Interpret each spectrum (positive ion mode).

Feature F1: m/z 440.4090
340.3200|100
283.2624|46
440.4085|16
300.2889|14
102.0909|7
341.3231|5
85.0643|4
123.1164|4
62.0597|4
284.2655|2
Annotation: Ion C27H54NO3+, likely [M+H]+ of C27H53NO3; structure open. Likely class: Fatty Acyls. RT = 17.8 min.
Chance of each structure for C27H53NO3 [M+H]+: CCCCCCCCCCCCCCCC(=O)OCCN1C(C)(C)CC(O)CC1(C)C (in silico) (20%); something else (80%)
Assigned peaks: 102.0909 = C5H12NO+; 283.2624 = C18H35O2+; 300.2889 = C18H38NO2+; 340.3200 = C21H42NO2+; 440.4085 = C27H54NO3+ (precursor)

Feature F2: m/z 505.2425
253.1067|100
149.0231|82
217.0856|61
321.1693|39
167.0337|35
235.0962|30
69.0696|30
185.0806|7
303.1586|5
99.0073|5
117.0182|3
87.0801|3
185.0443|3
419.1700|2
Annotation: Ion formula probably C27H37O9+. RT = 17.5 min.
Assigned peaks: 69.0696 = C5H9+; 99.0073 = C4H3O3+; 149.0231 = C8H5O3+; 167.0337 = C8H7O4+; 185.0806 = C9H13O4+; 217.0856 = C13H13O3+; 235.0962 = C13H15O4+; 253.1067 = C13H17O5+; 303.1586 = C18H23O4+; 321.1693 = C18H25O5+

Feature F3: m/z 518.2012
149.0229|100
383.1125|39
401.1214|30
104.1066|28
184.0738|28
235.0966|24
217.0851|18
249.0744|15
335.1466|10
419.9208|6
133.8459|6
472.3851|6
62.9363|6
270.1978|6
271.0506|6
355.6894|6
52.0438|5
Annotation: Composition C26H32NO10+; not identified further. RT = 17.1 min.
Assigned peaks: 149.0229 = C8H5O3+; 217.0851 = C13H13O3+; 235.0966 = C13H15O4+; 249.0744 = C13H13O5+; 383.1125 = C21H19O7+; 401.1214 = C21H21O8+

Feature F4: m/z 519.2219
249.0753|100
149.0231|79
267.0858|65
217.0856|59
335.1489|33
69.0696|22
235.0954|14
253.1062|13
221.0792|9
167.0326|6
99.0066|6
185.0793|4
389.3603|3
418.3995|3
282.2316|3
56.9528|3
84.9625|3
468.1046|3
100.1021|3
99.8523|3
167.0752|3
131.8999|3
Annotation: No annotation. RT = 17.3 min

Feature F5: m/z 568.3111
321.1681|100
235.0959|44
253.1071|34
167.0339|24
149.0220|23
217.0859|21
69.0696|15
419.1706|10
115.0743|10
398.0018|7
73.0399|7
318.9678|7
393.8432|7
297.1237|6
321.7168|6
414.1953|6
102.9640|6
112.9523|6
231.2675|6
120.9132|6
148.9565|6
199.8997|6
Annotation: Composition C29H46NO10+; not identified further. RT = 17.5 min.
Assigned peaks: 69.0696 = C5H9+; 115.0743 = C6H11O2+; 149.0220 = C8H5O3+; 167.0339 = C8H7O4+; 217.0859 = C13H13O3+; 235.0959 = C13H15O4+; 253.1071 = C13H17O5+; 321.1681 = C18H25O5+

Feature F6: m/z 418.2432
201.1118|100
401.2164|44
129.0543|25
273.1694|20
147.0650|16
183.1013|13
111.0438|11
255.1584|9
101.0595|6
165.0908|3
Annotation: Composition C20H36NO8+; not identified further. RT = 16.6 min.
Assigned peaks: 101.0595 = C5H9O2+; 111.0438 = C6H7O2+; 129.0543 = C6H9O3+; 147.0650 = C6H11O4+; 183.1013 = C10H15O3+; 201.1118 = C10H17O4+; 255.1584 = C14H23O4+; 273.1694 = C14H25O5+; 401.2164 = C20H33O8+

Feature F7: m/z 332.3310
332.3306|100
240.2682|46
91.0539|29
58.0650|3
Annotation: Composition C23H42N+; not identified further. RT = 17.5 min.
Assigned peaks: 58.0650 = C3H8N+; 91.0539 = C7H7+; 240.2682 = C16H34N+; 332.3306 = C23H42N+ (precursor)

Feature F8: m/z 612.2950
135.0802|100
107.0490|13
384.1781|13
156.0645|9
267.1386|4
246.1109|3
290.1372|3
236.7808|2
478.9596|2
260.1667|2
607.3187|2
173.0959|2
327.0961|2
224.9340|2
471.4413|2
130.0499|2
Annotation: Composition C37H42NO7+; not identified further. Likely class: Benzene and substituted derivatives. RT = 17.8 min.
Assigned peaks: 107.0490 = C7H7O+; 135.0802 = C9H11O+; 156.0645 = C7H10NO3+

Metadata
Source given for the study: environmental samples
Instrument: Q Exactive
Preparation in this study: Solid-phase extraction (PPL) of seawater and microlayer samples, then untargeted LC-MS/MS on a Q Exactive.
Setting: seaspray mesocosm
Extract: solid-phase extraction (PPL)
Material: sea surface microlayer
Dataset: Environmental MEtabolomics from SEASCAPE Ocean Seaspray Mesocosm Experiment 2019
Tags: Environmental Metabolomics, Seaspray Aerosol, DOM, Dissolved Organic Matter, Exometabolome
